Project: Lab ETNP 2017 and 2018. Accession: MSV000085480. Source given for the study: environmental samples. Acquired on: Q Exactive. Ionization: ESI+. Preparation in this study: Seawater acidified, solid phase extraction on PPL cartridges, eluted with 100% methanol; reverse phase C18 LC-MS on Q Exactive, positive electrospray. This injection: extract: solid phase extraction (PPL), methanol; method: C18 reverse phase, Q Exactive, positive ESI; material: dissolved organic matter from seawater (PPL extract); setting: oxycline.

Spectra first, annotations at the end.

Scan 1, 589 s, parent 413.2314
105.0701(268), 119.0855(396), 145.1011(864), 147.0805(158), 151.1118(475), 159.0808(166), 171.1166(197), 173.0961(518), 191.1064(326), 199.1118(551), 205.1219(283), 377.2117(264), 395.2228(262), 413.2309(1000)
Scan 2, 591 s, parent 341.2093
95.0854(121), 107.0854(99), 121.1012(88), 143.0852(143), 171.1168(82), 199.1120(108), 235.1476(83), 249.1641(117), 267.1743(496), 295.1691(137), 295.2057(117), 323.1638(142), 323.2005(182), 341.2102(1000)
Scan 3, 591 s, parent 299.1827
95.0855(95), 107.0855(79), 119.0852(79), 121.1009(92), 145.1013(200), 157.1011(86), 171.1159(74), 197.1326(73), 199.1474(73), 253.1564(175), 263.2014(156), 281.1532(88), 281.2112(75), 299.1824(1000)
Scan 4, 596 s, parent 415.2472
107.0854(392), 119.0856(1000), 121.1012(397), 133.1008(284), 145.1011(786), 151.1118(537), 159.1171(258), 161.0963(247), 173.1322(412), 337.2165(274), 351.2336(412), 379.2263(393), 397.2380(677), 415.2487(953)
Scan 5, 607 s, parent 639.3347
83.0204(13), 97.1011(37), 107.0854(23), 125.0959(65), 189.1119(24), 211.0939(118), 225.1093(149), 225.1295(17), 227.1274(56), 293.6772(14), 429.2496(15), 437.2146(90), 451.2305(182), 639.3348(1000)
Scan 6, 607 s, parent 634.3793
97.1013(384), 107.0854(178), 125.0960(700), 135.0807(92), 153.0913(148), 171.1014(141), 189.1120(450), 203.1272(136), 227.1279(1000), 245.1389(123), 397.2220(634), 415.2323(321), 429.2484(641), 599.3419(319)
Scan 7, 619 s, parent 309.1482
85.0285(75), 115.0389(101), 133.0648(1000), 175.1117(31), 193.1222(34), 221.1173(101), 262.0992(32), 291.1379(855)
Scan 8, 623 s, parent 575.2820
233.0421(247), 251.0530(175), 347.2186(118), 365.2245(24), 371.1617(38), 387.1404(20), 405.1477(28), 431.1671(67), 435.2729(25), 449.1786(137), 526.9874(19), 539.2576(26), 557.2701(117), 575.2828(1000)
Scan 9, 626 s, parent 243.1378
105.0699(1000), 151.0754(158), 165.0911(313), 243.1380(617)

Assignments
1 (413.2314): Composition C25H33O5+; not identified further.
Fragment ions: 105.0701 C8H9+ | 119.0855 C9H11+ | 145.1011 C11H13+ | 147.0805 C10H11O+ | 151.1118 C10H15O+ | 159.0808 C11H11O+ | 171.1166 C13H15+ | 173.0961 C12H13O+ | 191.1064 C12H15O2+ | 199.1118 C14H15O+ | 205.1219 C13H17O2+ | 377.2117 C25H29O3+ | 395.2228 C25H31O4+ | 413.2309 precursor
2 (341.2093): Composition C20H30NaO3+; not identified further. Another ion of the same compound would help confirm this.
Fragment ions: 95.0854 C7H11+ | 107.0854 C8H11+ | 121.1012 C9H13+ | 143.0852 C11H11+ | 171.1168 C13H15+ | 199.1120 C14H15O+ | 235.1476 C18H19+ | 249.1641 C19H21+ | 267.1743 C19H23O+ | 341.2102 precursor
3 (299.1827): Ion C14H28NaO5+, likely [M+Na]+ of C14H28O5; structure open. Another ion of the same compound would help confirm this.
Fragment ions: 95.0855 C7H11+ | 107.0855 C8H11+ | 119.0852 C9H11+ | 121.1009 C9H13+ | 145.1013 C11H13+ | 157.1011 C12H13+ | 171.1159 C13H15+ | 299.1824 precursor
4 (415.2472): Ion C25H35O5+, likely [M+H]+ of C25H34O5; structure open.
Fragment ions: 107.0854 C8H11+ | 119.0856 C9H11+ | 121.1012 C9H13+ | 133.1008 C10H13+ | 145.1011 C11H13+ | 151.1118 C10H15O+ | 159.1171 C12H15+ | 161.0963 C11H13O+ | 173.1322 C13H17+ | 337.2165 C23H29O2+ | 379.2263 C25H31O3+ | 397.2380 C25H33O4+ | 415.2487 precursor
5 (639.3347): Ion C31H52NaO12+, likely [M+Na]+ of C31H52O12; structure open. Class: Glycerolipids.
Fragment ions: 97.1011 C7H13+ | 107.0854 C8H11+ | 125.0959 C8H13O+ | 189.1119 C9H17O4+ | 211.0939 C9H16NaO4+ | 225.1093 C10H18NaO4+ | 227.1274 C12H19O4+ | 429.2496 C22H37O8+ | 437.2146 C21H34NaO8+ | 451.2305 C22H36NaO8+ | 639.3348 precursor
6 (634.3793): Ion C31H56NO12+, likely [M+NH4]+ of C31H52O12; structure open.
Fragment ions: 97.1013 C7H13+ | 107.0854 C8H11+ | 125.0960 C8H13O+ | 135.0807 C9H11O+ | 153.0913 C9H13O2+ | 171.1014 C9H15O3+ | 189.1120 C9H17O4+ | 203.1272 C10H19O4+ | 227.1279 C12H19O4+ | 245.1389 C12H21O5+ | 397.2220 C21H33O7+ | 415.2323 C21H35O8+ | 429.2484 C22H37O8+ | 599.3419 C31H51O11+
7 (309.1482): Composition C20H21O3+; not identified further.
Fragment ions: 85.0285 C4H5O2+ | 115.0389 C5H7O3+ | 133.0648 C9H9O+ | 221.1173 C13H17O3+ | 291.1379 C20H19O2+
8 (575.2820): Ion C29H44NaO10+, likely [M+Na]+ of C29H44O10; structure open.
Fragment ions: 233.0421 C10H10NaO5+ | 251.0530 C10H12NaO6+ | 347.2186 C19H32NaO4+ | 387.1404 C19H24NaO7+ | 431.1671 C21H28NaO8+ | 449.1786 C21H30NaO9+ | 557.2701 C29H42NaO9+ | 575.2828 precursor
9 (243.1378): Composition C16H19O2+; not identified further. Class: Stilbenes.
Fragment ions: 105.0699 C8H9+ | 151.0754 C9H11O2+ | 165.0911 C10H13O2+ | 243.1380 precursor
